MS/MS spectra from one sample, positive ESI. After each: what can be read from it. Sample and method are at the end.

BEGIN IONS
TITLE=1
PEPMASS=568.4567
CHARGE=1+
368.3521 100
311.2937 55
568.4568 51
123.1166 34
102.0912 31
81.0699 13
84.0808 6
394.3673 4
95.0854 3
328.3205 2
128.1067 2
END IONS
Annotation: Ion formula C33H62NO6+; adduct and structure open. Likely class: Fatty Acyls. Confidence 0.99. Observed at 6.4 min.
Fragment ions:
- m/z 81.0699 C6H9+
- m/z 84.0808 C5H10N+
- m/z 102.0912 C5H12NO+
- m/z 123.1166 C9H15+
- m/z 311.2937 C20H39O2+
- m/z 368.3521 C23H46NO2+
- m/z 394.3673 C25H48NO2+
- m/z 568.4568 precursor

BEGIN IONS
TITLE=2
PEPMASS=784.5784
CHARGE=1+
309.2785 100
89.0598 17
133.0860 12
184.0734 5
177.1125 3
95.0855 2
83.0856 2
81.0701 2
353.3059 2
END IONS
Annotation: C40H82NO13+; most likely C40H78O13 as [M+NH4]+. No structure assigned. Confidence 0.98. Observed at 6.7 min.
Chance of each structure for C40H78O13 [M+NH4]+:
- CCCCCCCCC=CCCCCCCCC(=O)OCCOCCOCCOCCOCCOCCOCCOCCOCCOCCOCCO (in silico) (0.20)
- something else (0.80)
Fragment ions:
- m/z 89.0598 C4H9O2+
- m/z 133.0860 C6H13O3+
- m/z 309.2785 C20H37O2+

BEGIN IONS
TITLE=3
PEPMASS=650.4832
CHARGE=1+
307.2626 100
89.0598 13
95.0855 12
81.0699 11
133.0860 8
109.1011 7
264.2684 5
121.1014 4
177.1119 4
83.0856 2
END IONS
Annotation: C34H68NO10+; most likely C34H64O10 as [M+NH4]+. No structure assigned. Likely class: Fatty Acyls. Confidence 0.94. Observed at 6.4 min.
Chance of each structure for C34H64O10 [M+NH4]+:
- CCCCCC=CCC=CCCCCCCCC(=O)OCCOCCOCCOCCOCCOCCOCCOCCO (in silico) (0.19)
- something else (0.81)
Fragment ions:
- m/z 81.0699 C6H9+
- m/z 95.0855 C7H11+
- m/z 109.1011 C8H13+
- m/z 121.1014 C9H13+
- m/z 264.2684 C18H34N+
- m/z 307.2626 C20H35O2+

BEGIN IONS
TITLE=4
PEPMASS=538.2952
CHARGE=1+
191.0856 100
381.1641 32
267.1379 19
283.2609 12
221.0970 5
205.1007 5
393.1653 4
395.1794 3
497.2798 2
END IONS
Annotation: Unknown. Observed at 6.6 min.

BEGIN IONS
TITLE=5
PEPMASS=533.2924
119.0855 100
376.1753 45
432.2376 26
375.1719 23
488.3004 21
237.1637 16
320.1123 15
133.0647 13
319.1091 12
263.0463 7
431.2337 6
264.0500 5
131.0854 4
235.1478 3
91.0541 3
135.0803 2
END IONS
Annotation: Unassigned. Observed at 6.4 min.

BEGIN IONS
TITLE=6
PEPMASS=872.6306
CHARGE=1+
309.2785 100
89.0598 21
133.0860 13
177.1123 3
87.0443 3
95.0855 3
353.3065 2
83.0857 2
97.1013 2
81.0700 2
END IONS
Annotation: C44H90NO15+; most likely C44H86O15 as [M+NH4]+. No structure assigned. Confidence 0.93. Observed at 6.6 min.
Chance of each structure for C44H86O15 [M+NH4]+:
- CCCCCCCCC=CCCCCCCCC(=O)OCCOCCOCCOCCOCCOCCOCCOCCOCCOCCOCCOCCOCCO (in silico) (0.20)
- something else (0.80)
Fragment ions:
- m/z 89.0598 C4H9O2+
- m/z 133.0860 C6H13O3+
- m/z 309.2785 C20H37O2+

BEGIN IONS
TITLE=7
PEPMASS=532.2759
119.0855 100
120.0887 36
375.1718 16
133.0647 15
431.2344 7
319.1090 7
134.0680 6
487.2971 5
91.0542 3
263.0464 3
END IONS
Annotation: Unknown. Observed at 6.4 min.

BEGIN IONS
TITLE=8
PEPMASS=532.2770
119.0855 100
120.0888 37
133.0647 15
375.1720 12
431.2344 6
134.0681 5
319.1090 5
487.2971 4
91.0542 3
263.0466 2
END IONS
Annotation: Unknown. Observed at 6.5 min.

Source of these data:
Sample origin: Homo sapiens
Instrument: Q Exactive
Clinical group: no disease reported
Method: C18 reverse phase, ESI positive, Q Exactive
Extract: methanol-water (1:1)
Material: tooth powder
Title: phase2 1000 teeth
